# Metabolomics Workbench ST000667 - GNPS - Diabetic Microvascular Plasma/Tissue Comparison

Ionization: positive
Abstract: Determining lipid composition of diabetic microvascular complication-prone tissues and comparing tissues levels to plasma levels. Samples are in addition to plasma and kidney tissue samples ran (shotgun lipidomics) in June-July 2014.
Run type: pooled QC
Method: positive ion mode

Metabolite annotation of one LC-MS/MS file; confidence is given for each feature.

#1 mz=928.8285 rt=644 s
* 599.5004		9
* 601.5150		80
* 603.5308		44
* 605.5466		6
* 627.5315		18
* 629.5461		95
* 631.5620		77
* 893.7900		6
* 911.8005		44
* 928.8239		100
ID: Peaks explained: 911.8005 C59H107O6+, 631.5620 C41H75O4+, 629.5461 C41H73O4+, 627.5315 C41H71O4+, 603.5308 C39H71O4+, 601.5150 C39H69O4+. Lipid: TG 56:4 (C59H106O6, [M+NH4]+). Only the total of carbons and double bonds is known.

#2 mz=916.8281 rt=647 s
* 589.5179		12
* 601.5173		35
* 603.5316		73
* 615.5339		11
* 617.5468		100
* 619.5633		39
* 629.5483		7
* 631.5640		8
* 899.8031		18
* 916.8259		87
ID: Main product ions: 899.8031 C58H107O6+, 619.5633 C40H75O4+, 617.5468 C40H73O4+, 603.5316 C39H71O4+, 601.5173 C39H69O4+, 589.5179 C38H69O4+. [M+NH4]+ of TG 55:3, C58H106O6 (rule-based lipid annotation). Only the total of carbons and double bonds is known.

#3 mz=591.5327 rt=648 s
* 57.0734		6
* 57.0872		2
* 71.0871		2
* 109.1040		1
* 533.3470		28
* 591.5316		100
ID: Unassigned.

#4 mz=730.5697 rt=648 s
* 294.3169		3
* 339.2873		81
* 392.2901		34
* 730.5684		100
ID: Fragments: 392.2901 C20H43NO4P+, 339.2873 C21H39O3+, 294.3169 C20H40N+. The ion is C41H81NO7P+. Likely class: Glycerophospholipids.

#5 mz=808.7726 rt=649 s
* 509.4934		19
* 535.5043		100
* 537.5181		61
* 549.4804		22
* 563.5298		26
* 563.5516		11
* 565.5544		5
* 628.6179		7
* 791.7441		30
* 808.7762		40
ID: The ion is C51H102NO5+. Likely class: Glycerolipids.
